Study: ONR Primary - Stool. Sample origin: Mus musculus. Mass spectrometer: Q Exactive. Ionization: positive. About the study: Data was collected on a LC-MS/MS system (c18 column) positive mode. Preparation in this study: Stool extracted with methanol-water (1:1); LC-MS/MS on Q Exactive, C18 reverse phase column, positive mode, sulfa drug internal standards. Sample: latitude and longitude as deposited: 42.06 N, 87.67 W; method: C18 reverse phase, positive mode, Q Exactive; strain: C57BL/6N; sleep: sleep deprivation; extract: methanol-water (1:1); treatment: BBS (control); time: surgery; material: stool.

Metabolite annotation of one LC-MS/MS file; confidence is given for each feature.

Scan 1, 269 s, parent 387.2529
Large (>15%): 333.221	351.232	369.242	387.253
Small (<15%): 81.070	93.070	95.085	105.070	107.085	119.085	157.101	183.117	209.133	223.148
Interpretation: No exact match. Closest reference: 3alpha,6beta,7beta,12alpha-Tetrahydroxy-5beta-cholan-24-oic Acid, CC(CCC(=O)O)C1CCC2C3C(O)C(O)C4CC(O)CCC4(C)C3CC(O)C12C ([M+H-2H2O]+ 389.2686), shifted by -2.0157 (-H2). That gives C24H35O4+. Treat the relationship as a lead only.
Peaks:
  93.070: C7H9+
  95.085: C7H11+
  105.070: C8H9+
  107.085: C8H11+
  119.085: C9H11+
  157.101: C12H13+
  183.117: C14H15+
  209.133: C16H17+
  223.148: C17H19+
  333.221: C24H29O+
  351.232: C24H31O2+
  369.242: C24H33O3+
  387.253: C24H35O4+ precursor

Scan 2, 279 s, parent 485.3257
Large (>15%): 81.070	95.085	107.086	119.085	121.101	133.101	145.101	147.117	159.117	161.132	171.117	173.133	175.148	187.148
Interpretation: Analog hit: enoxolone | CC1(C(=O)O)CCC2(C)CCC3(C)C(=CC(=O)C4C5(C)CCC(O)C(C)(C)C5CCC43C)C2C1 | [M+H-H2O]+ | delta +31.9898 | +O2. Ion formula C30H45O5+. Reads as two more oxygens. The formula is firmer than the structure.
Peaks:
  81.070: C6H9+
  95.085: C7H11+
  107.086: C8H11+
  119.085: C9H11+
  121.101: C9H13+
  133.101: C10H13+
  145.101: C11H13+
  147.117: C11H15+
  159.117: C12H15+
  161.132: C12H17+
  171.117: C13H15+
  173.133: C13H17+
  175.148: C13H19+
  187.148: C14H19+

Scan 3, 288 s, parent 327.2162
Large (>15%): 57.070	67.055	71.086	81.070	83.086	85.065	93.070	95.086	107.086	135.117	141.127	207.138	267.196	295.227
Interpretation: The ion is C18H31O5+. Confidence 0.94.
Peaks:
  57.070: C4H9+
  67.055: C5H7+
  71.086: C5H11+
  81.070: C6H9+
  83.086: C6H11+
  85.065: C5H9O+
  93.070: C7H9+
  95.086: C7H11+
  107.086: C8H11+
  135.117: C10H15+
  141.127: C9H17O+
  207.138: C13H19O2+
  267.196: C16H27O3+

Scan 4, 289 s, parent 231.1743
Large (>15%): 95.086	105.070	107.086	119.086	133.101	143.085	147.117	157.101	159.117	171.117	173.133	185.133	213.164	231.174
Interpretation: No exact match. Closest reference: 1-methyl-4-(6-methylhept-5-en-2-yl)-2,3-dioxabicyclo[2.2.2]oct-5-ene, CC(C)=CCCC(C)C12C=CC(C)(CC1)OO2 ([M+H-H2O]+ 219.1743), shifted by +12.0000 (+C). Ion formula C16H23O+. Treat the relationship as a lead only.
Peaks:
  95.086: C7H11+
  105.070: C8H9+
  107.086: C8H11+
  119.086: C9H11+
  133.101: C10H13+
  143.085: C11H11+
  147.117: C11H15+
  157.101: C12H13+
  159.117: C12H15+
  171.117: C13H15+
  173.133: C13H17+
  185.133: C14H17+
  213.164: C16H21+
  231.174: C16H23O+ precursor

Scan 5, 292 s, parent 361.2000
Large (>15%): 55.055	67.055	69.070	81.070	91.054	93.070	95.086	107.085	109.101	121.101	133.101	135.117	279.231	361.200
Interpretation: The ion is best explained as C21H29O5+.
Peaks:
  55.055: C4H7+
  67.055: C5H7+
  69.070: C5H9+
  81.070: C6H9+
  91.054: C7H7+
  93.070: C7H9+
  95.086: C7H11+
  107.085: C8H11+
  109.101: C8H13+
  121.101: C9H13+
  133.101: C10H13+
  135.117: C10H15+
  361.200: C21H29O5+ precursor

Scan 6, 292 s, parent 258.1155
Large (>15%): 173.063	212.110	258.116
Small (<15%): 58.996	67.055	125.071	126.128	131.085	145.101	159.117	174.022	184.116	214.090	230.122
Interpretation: The ion is C12H20NO3S+. Class: Carboxylic acids and derivatives. Confidence 0.99.
Peaks:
  58.996: C2H3S+
  67.055: C5H7+
  126.128: C8H16N+
  131.085: C10H11+
  145.101: C11H13+
  159.117: C12H15+
  173.063: C8H13O2S+
  174.022: C6H8NO3S+
  212.110: C11H18NOS+
  214.090: C10H16NO2S+
  230.122: C11H20NO2S+
  258.116: C12H20NO3S+ precursor

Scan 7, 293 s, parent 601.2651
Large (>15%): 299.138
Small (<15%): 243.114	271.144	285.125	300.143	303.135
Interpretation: The ion is C33H37N4O7+. Class: Tetrapyrroles and derivatives. Confidence 0.95.
Peaks:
  299.138: C17H19N2O3+
  303.135: C16H19N2O4+

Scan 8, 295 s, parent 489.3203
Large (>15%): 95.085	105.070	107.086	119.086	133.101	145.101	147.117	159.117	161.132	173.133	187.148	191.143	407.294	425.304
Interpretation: Level 3: related to the [M+H]+ ion of a known compound, CC1CCC2(C(=O)O)CCC3(C)C(=CCC4C5(C)C(O)C(O)C(O)C(C)(C)C5CCC43C)C2C1(C)O, with -CH4 (-16.0313 Da). Ion C29H45O6+, neutral C29H44O6. Treat the relationship as a lead only.
Peaks:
  95.085: C7H11+
  105.070: C8H9+
  107.086: C8H11+
  119.086: C9H11+
  133.101: C10H13+
  145.101: C11H13+
  147.117: C11H15+
  159.117: C12H15+
  161.132: C12H17+
  173.133: C13H17+
  187.148: C14H19+
  191.143: C13H19O+
  407.294: C28H39O2+
  425.304: C28H41O3+

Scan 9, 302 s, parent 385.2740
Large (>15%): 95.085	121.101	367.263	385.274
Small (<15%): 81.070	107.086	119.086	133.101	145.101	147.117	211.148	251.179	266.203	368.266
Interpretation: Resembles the [M+H-2H2O]+ spectrum of Muricholic acid (CC(CCC(=O)O)C1CCC2C3C(O)C(O)C4CC(O)CCC4(C)C3CCC12C, m/z 373.2737); the precursor differs by +C. Ion formula C25H37O3+. Treat the relationship as a lead only.
Peaks:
  81.070: C6H9+
  95.085: C7H11+
  107.086: C8H11+
  119.086: C9H11+
  121.101: C9H13+
  133.101: C10H13+
  145.101: C11H13+
  147.117: C11H15+
  211.148: C16H19+
  266.203: C20H26+•
  367.263: C25H35O2+
  385.274: C25H37O3+ precursor

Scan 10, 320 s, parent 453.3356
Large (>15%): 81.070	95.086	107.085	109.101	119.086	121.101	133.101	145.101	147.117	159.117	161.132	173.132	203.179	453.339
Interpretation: The ion is C30H45O3+. Confidence 1.00.
Peaks:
  81.070: C6H9+
  95.086: C7H11+
  107.085: C8H11+
  109.101: C8H13+
  119.086: C9H11+
  121.101: C9H13+
  133.101: C10H13+
  145.101: C11H13+
  147.117: C11H15+
  159.117: C12H15+
  161.132: C12H17+
  173.132: C13H17+
  203.179: C15H23+
  453.339: C30H45O3+ precursor

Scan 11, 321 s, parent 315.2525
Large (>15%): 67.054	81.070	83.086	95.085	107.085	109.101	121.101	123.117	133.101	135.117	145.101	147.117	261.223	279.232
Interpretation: Likely formula C18H34O4 ([M+H]+, ion C18H35O4+). Confidence 0.80.
Ranked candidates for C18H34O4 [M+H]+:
  0.10 18-hydroxy-(9,10)-epoxy-octadecanoate, O=C(O)CCCCCCCC1OC1CCCCCCCCO
  0.90 other
Peaks:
  67.054: C5H7+
  81.070: C6H9+
  83.086: C6H11+
  95.085: C7H11+
  107.085: C8H11+
  109.101: C8H13+
  121.101: C9H13+
  123.117: C9H15+
  133.101: C10H13+
  135.117: C10H15+
  145.101: C11H13+
  147.117: C11H15+
  279.232: C18H31O2+

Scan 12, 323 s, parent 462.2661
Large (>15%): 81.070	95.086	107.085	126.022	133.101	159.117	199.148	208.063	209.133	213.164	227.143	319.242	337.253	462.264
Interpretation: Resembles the [M+H-2H2O]+ spectrum of (((7a,12b)-7,12-dihydroxy-24-oxocholan-24-yl)amino)ethanesulfonic acid (CC(CCC(=O)NCCS(=O)(=O)O)C1CCC2C3C(O)CC4CCCCC4(C)C3CC(O)C12C, m/z 464.2829); the precursor differs by -H2. Ion formula C26H40NO4S+. The scaffold is a hypothesis.
Peaks:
  81.070: C6H9+
  95.086: C7H11+
  107.085: C8H11+
  126.022: C2H8NO3S+
  133.101: C10H13+
  159.117: C12H15+
  199.148: C15H19+
  208.063: C7H14NO4S+
  209.133: C16H17+
  213.164: C16H21+
  227.143: C16H19O+
  319.242: C24H31+
  337.253: C24H33O+
  462.264: C26H40NO4S+ precursor

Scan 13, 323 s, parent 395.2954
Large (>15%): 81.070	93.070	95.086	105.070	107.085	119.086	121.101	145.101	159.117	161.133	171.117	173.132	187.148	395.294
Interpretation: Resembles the [M+H-H2O]+ spectrum of enoxolone (CC1(C(=O)O)CCC2(C)CCC3(C)C(=CC(=O)C4C5(C)CCC(O)C(C)(C)C5CCC43C)C2C1, m/z 453.3363); the precursor differs by -C3H6O. That gives C27H39O2+. Treat the relationship as a lead only.
Peaks:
  81.070: C6H9+
  93.070: C7H9+
  95.086: C7H11+
  105.070: C8H9+
  107.085: C8H11+
  119.086: C9H11+
  121.101: C9H13+
  145.101: C11H13+
  159.117: C12H15+
  161.133: C12H17+
  171.117: C13H15+
  173.132: C13H17+
  187.148: C14H19+
  395.294: C27H39O2+ precursor

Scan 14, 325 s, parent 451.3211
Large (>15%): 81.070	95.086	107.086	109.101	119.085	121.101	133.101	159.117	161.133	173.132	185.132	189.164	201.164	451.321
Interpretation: The ion is C30H43O3+. Confidence 1.00.
Peaks:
  81.070: C6H9+
  95.086: C7H11+
  107.086: C8H11+
  109.101: C8H13+
  119.085: C9H11+
  121.101: C9H13+
  133.101: C10H13+
  159.117: C12H15+
  161.133: C12H17+
  173.132: C13H17+
  185.132: C14H17+
  189.164: C14H21+
  201.164: C15H21+
  451.321: C30H43O3+ precursor

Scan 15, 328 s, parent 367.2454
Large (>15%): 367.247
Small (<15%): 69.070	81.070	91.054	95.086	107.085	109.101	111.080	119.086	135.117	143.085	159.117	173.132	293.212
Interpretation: The ion is C19H36NaO5+. This ion alone may not settle the call. Confidence 0.90.
Peaks:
  69.070: C5H9+
  81.070: C6H9+
  91.054: C7H7+
  95.086: C7H11+
  107.085: C8H11+
  109.101: C8H13+
  111.080: C7H11O+
  119.086: C9H11+
  135.117: C10H15+
  143.085: C11H11+
  159.117: C12H15+
  173.132: C13H17+
  293.212: C18H29O3+
  367.247: C19H36NaO5+ precursor

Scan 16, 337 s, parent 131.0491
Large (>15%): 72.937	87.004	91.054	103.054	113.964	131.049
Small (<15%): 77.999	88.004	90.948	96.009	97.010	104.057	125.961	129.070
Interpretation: The ion is C9H7O+. Confidence 0.92.
Ranked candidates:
  0.22 Cinnamic acid, O=C(O)C=Cc1ccccc1 as [M+H-H2O]+
  0.04 Indenone, O=C1C=Cc2ccccc21 as [M+H]+
  0.74 other
Peaks:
  103.054: C8H7+
  131.049: C9H7O+ precursor

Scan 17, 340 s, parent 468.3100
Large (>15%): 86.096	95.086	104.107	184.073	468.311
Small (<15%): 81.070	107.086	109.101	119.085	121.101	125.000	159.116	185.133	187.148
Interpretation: The ion is C22H47NO7P+. Confidence 1.00.
Peaks:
  81.070: C6H9+
  86.096: C5H12N+
  95.086: C7H11+
  104.107: C5H14NO+
  107.086: C8H11+
  109.101: C8H13+
  119.085: C9H11+
  121.101: C9H13+
  125.000: C2H6O4P+
  159.116: C12H15+
  184.073: C5H15NO4P+
  185.133: C14H17+
  187.148: C14H19+
  468.311: C22H47NO7P+ precursor

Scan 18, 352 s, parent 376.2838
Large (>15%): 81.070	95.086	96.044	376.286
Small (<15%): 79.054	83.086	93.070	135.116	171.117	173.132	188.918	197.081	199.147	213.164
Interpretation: The ion is C23H38NO3+. Confidence 0.99.
Peaks:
  79.054: C6H7+
  81.070: C6H9+
  83.086: C6H11+
  93.070: C7H9+
  95.086: C7H11+
  96.044: C5H6NO+
  135.116: C10H15+
  171.117: C13H15+
  173.132: C13H17+
  199.147: C15H19+
  213.164: C16H21+
  376.286: C23H38NO3+ precursor

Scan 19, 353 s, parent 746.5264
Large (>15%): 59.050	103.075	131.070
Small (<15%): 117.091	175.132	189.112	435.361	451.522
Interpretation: Likely formula C36H72O14 ([M+NH4]+, ion C36H76NO14+). Confidence 0.94.
Ranked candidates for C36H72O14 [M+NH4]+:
  0.16 CC(O)COC(C)COC(C)COC(C)COC(C)COC(C)COC(C)COC(C)COC(C)COC(C)COC(C)COCCC(=O)O
  0.84 other
Peaks:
  59.050: C3H7O+
  103.075: C5H11O2+
  117.091: C6H13O2+
  131.070: C6H11O3+

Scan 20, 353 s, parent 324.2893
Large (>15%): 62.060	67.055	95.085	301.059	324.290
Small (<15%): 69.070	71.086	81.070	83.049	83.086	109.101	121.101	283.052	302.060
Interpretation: N-acylethanolamine; NAE 18:2; C20H37NO2; [M+H]+. The chain is known only by its carbons and double bonds.
Peaks:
  62.060: C2H8NO+
  67.055: C5H7+
  69.070: C5H9+
  71.086: C5H11+
  81.070: C6H9+
  83.049: C5H7O+
  83.086: C6H11+
  95.085: C7H11+
  109.101: C8H13+
  121.101: C9H13+
  324.290: C20H38NO2+ precursor

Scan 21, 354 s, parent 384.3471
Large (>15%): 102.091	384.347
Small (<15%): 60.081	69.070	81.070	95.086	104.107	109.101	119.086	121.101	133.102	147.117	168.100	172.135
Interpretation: Ion formula probably C23H46NO3+. Confidence 0.77.
Peaks:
  60.081: C3H10N+
  69.070: C5H9+
  81.070: C6H9+
  95.086: C7H11+
  102.091: C5H12NO+
  104.107: C5H14NO+
  109.101: C8H13+
  119.086: C9H11+
  121.101: C9H13+
  133.102: C10H13+
  147.117: C11H15+
  384.347: C23H46NO3+ precursor

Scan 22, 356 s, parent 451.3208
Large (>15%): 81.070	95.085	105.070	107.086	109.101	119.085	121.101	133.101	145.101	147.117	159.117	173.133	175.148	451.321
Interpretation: Level 3: related to the [M+H-H2O]+ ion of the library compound, CC(=CCCC(C)C1CCC2(C)C3=CCC4C(C)(C)C(=O)CCC4(C)C3CCC12C)C(=O)O, with +O -H2 (+13.9793 Da). Ion formula C30H43O3+. Suggests CH2 oxidized to a carbonyl. The link is tentative.
Peaks:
  81.070: C6H9+
  95.085: C7H11+
  105.070: C8H9+
  107.086: C8H11+
  109.101: C8H13+
  119.085: C9H11+
  121.101: C9H13+
  133.101: C10H13+
  145.101: C11H13+
  147.117: C11H15+
  159.117: C12H15+
  173.133: C13H17+
  175.148: C13H19+
  451.321: C30H43O3+ precursor

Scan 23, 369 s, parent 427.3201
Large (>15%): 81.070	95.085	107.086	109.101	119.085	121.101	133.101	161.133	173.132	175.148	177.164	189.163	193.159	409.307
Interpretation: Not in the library, but it fragments like 3-Hydroxy-11-ursen-28,13-olide (CC1CCC23CCC4(C)C5(C)CCC6C(C)(C)C(O)CCC6(C)C5C=CC4(OC2=O)C3C1C) offset by -28.0313 = -C2H4. Formula C28H42O3, [M+H]+. The link is tentative.
Peaks:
  81.070: C6H9+
  95.085: C7H11+
  107.086: C8H11+
  109.101: C8H13+
  119.085: C9H11+
  121.101: C9H13+
  133.101: C10H13+
  161.133: C12H17+
  173.132: C13H17+
  175.148: C13H19+
  177.164: C13H21+
  189.163: C14H21+
  193.159: C13H21O+

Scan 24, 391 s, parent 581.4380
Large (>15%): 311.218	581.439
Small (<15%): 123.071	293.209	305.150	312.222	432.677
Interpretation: Likely formula C32H62O7 ([M+Na]+, ion C32H62NaO7+). Confidence 0.93.
Peaks:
  293.209: C16H30NaO3+
  311.218: C16H32NaO4+
  581.439: C32H62NaO7+ precursor

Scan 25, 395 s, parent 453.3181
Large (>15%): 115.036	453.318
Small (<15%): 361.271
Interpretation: Likely formula C24H46O6 ([M+Na]+, ion C24H46NaO6+). Confidence 0.96.
Peaks:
  115.036: C3H8NaO3+
  361.271: C21H38NaO3+
  453.318: C24H46NaO6+ precursor

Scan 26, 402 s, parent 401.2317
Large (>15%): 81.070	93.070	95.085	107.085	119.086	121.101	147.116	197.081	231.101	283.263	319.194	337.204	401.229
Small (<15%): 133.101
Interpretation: The ion is C24H33O5+. Confidence 0.92.
Peaks:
  81.070: C6H9+
  93.070: C7H9+
  95.085: C7H11+
  107.085: C8H11+
  119.086: C9H11+
  121.101: C9H13+
  133.101: C10H13+
  147.116: C11H15+
  197.081: C10H13O4+
  231.101: C14H15O3+
  401.229: C24H33O5+ precursor

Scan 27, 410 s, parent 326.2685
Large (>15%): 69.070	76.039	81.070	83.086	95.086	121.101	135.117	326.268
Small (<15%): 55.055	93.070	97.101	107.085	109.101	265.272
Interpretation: The ion is C19H36NO3+. Confidence 1.00.
Peaks:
  55.055: C4H7+
  69.070: C5H9+
  76.039: C2H6NO2+
  81.070: C6H9+
  83.086: C6H11+
  93.070: C7H9+
  95.086: C7H11+
  97.101: C7H13+
  107.085: C8H11+
  109.101: C8H13+
  121.101: C9H13+
  135.117: C10H15+
  326.268: C19H36NO3+ precursor

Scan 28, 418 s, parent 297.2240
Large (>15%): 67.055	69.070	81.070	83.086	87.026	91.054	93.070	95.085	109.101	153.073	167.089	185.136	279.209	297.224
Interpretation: Formula C18H32OS ([M+H]+), rings plus double bonds: 3. No structure assigned.
Peaks:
  67.055: C5H7+
  69.070: C5H9+
  81.070: C6H9+
  83.086: C6H11+
  87.026: C4H7S+
  91.054: C7H7+
  93.070: C7H9+
  95.085: C7H11+
  109.101: C8H13+
  153.073: C9H13S+
  167.089: C10H15S+
  185.136: C11H21S+
  297.224: C18H33OS+ precursor

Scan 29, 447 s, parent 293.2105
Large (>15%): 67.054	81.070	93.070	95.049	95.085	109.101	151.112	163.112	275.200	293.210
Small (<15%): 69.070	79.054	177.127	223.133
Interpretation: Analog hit: FA 17:2;O | [M+H-H2O]+ | delta +27.9949 | +CO. That gives C18H29O3+. The link is tentative.
Peaks:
  67.054: C5H7+
  69.070: C5H9+
  79.054: C6H7+
  81.070: C6H9+
  93.070: C7H9+
  95.049: C6H7O+
  95.085: C7H11+
  109.101: C8H13+
  151.112: C10H15O+
  163.112: C11H15O+
  177.127: C12H17O+
  223.133: C13H19O3+
  293.210: C18H29O3+ precursor

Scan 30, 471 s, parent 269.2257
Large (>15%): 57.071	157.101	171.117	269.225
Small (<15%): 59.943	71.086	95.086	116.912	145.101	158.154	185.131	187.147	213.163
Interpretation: The ion is C20H29+. Confidence 1.00.
Peaks:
  57.071: C4H9+
  71.086: C5H11+
  95.086: C7H11+
  145.101: C11H13+
  157.101: C12H13+
  171.117: C13H15+
  187.147: C14H19+
  269.225: C20H29+ precursor

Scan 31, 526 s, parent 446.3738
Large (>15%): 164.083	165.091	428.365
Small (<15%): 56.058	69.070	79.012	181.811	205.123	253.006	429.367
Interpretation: Formula only (level 4): C27H47N3O2, [M+H]+.
Peaks:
  164.083: C10H12O2+•
  165.091: C10H13O2+
  205.123: C13H17O2+
  428.365: C27H46N3O+
